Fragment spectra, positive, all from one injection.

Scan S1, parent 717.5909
strong (>30%): 184.0720 [C5H15NO4P+]
medium (5-30%): 125.0037 158.9613 174.9476 242.9633 263.9265 294.2861 322.2978 339.2171 434.2616 [C21H41NO6P+] 448.3839 449.1891 468.9131 526.8384 535.1987 548.7316 569.3501 575.5327 577.5576 584.8445 586.1984 628.4056 650.9572 672.4320 691.8763 701.7372 715.5679 717.5855 [C40H82N2O6P+ (precursor)]
-> Fragments are those of a sphingomyelin. Mass fits SM 35:1;O2, C40H81N2O6P, as [M+H]+. Observed at 728 s.

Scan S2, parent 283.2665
strong (>30%): 135.1168 [C10H15+ (loss of C8H20O2)] 149.1324 [C11H17+ (loss of C7H18O2)] 247.2414 [C18H31+ (loss of 2 H2O)] 265.2529 [C18H33O+ (loss of H2O)]
medium (5-30%): 97.1009 [C7H13+ (loss of C11H22O2)] 107.0842 [C8H11+ (loss of C10H24O2)] 109.1015 [C8H13+ (loss of C10H22O2)] 111.0814 [C7H11O+ (loss of C11H24O)] 111.1180 [C8H15+ (loss of C10H20O2)] 121.1002 [C9H13+ (loss of C9H22O2)] 125.0962 [C8H13O+ (loss of C10H22O)] 139.1103 [C9H15O+ (loss of C9H20O)] 151.1475 [C11H19+ (loss of C7H16O2)] 153.1269 [C10H17O+ (loss of C8H18O)] 163.1475 165.1638 [C12H21+ (loss of C6H14O2)] 167.1426 [C11H19O+ (loss of C7H16O)] 168.1447 177.1636 181.1606 191.1788 195.1730 [C13H23O+ (loss of C5H12O)] 196.1784 205.1954 [C15H25+ (loss of C3H10O2)] 209.1898 [C14H25O+ (loss of C4H10O)] 248.2456 266.2558 283.2645 [C18H35O2+ (precursor)]
-> Ion formula C18H35O2+; adduct and structure open. Confidence 1.00. Observed at 751 s.

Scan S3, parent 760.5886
strong (>30%): 184.0740 760.5829 [C42H83NO8P+ (precursor)]
medium (5-30%): 150.1237 185.0773 207.9555 226.1295 265.9641 333.9523 369.2102 373.2034 374.2118 375.2339 377.3135 420.7163 428.2402 [C18H39NO8P+] 429.1797 438.3438 461.3078 473.1610 490.3556 505.3418 522.9766 575.4877 577.5300 615.5734 [C41H75O3+ (loss of CH8NO5P)] 666.0378 695.0894 721.4164
-> PC 34:1, C42H82NO8P, [M+H]+; phosphatidylcholine by its class-specific fragments. Observed at 718 s.

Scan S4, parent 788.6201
strong (>30%): 184.0745 788.6100 [C44H87NO8P+ (precursor)]
medium (5-30%): 185.0781 394.2931 [C23H40NO4+] 596.4087 692.8140 784.5843 785.5753 786.5968
weak (<5%): 125.0059 146.9753 240.9573 245.2362 263.1285 [C15H19O4+] 380.8860 387.2002 388.2622 418.8202 452.9467 511.2419 520.2773 606.5706 607.4777 608.8469 648.8264 731.4682 774.4247 786.4316
-> PC 36:1, C44H86NO8P, [M+H]+; phosphatidylcholine by its class-specific fragments. Observed at 726 s.

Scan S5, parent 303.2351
strong (>30%): 303.2322 [C20H31O2+ (precursor)]
medium (5-30%): 105.0706 [C8H9+ (loss of C12H22O2)] 119.0846 [C9H11+ (loss of C11H20O2)] 121.1021 [C9H13+ (loss of C11H18O2)] 122.0970 131.0871 [C10H11+ (loss of C10H20O2)] 133.0997 [C10H13+ (loss of C10H18O2)] 135.1181 [C10H15+ (loss of C10H16O2)] 141.0691 [C11H9+ (loss of C9H22O2)] 145.0979 147.1175 [C11H15+ (loss of C9H16O2)] 148.1188 149.1337 [C11H17+ (loss of C9H14O2)] 161.1290 167.1041 171.1178 [C13H15+ (loss of C7H16O2)] 173.1318 [C13H17+ (loss of C7H14O2)] 181.1226 [C11H17O2+ (loss of C9H14)] 189.1640 [C14H21+ (loss of C6H10O2)] 195.1365 [C12H19O2+ (loss of C8H12)] 201.1264 [C14H17O+ (loss of C6H14O)] 207.1389 [C13H19O2+ (loss of C7H12)] 211.1461 233.1588 247.1729 257.1851 268.2083 285.2191 [C20H29O+ (loss of H2O)]
-> Ion formula C20H31O2+; adduct and structure open. Confidence 0.94. Observed at 666 s.

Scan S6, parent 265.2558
strong (>30%): 247.2404 [C18H31+ (loss of H2O)] 265.2527 [C18H33O+ (precursor)]
medium (5-30%): 91.0572 95.0873 98.9508 107.0837 [C8H11+ (loss of C10H22O)] 109.1005 [C8H13+ (loss of C10H20O)] 121.0973 126.0964 135.1162 [C10H15+ (loss of C8H18O)] 139.1494 [C10H19+ (loss of C8H14O)] 141.1290 [C9H17O+ (loss of C9H16)] 149.1334 [C11H17+ (loss of C7H16O)] 151.1481 [C11H19+ (loss of C7H14O)] 158.9577 163.1508 165.1640 [C12H21+ (loss of C6H12O)] 177.1635 [C13H21+ (loss of C5H12O)] 179.1714 192.1862 195.1802 207.2157 208.9094 222.1837 227.0943 246.8877 248.1276 248.2475
-> Ion formula C18H33O+; adduct and structure open. Confidence 0.93. Observed at 751 s.

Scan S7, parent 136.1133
strong (>30%): 121.0884 136.1123 [C9H14N+ (precursor)]
medium (5-30%): 93.0682 [C7H9+ (loss of C2H5N)] 106.0635 [C7H8N+ (loss of C2H6)] 115.0548 120.0800 [C8H10N+ (loss of CH4)] 122.0906 134.0965
weak (<5%): 91.0518 94.0751 107.0836 [C8H11+ (loss of CH3N)] 122.1146 125.9869
-> Ion formula C9H14N+; adduct and structure open. Likely class: Pyridines and derivatives. Confidence 1.00. Observed at 717 s.

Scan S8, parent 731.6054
strong (>30%): 184.0729 [C5H15NO4P+]
medium (5-30%): 132.9862 134.9996 185.0778 301.8808 310.3067 [C20H40NO+] 348.8363 370.2531 414.2346 414.7126 421.1486 454.8164 479.0384 540.0022 589.5538 590.5631 [C35H77NO3P+ (loss of C6H7NO3)] 591.5649 632.0054 650.9216 694.4387 695.4593 716.4855 727.3563 731.6081 [C41H84N2O6P+ (precursor)]
weak (<5%): 196.0904 262.9219 585.1766 728.5107
-> [M+H]+ of SM 36:1;O2, C41H83N2O6P (rule-based lipid annotation). Observed at 724 s.

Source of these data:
Species: Veillonella oral taxon 158
Instrument: maXis
Material: biofilm extract
Title: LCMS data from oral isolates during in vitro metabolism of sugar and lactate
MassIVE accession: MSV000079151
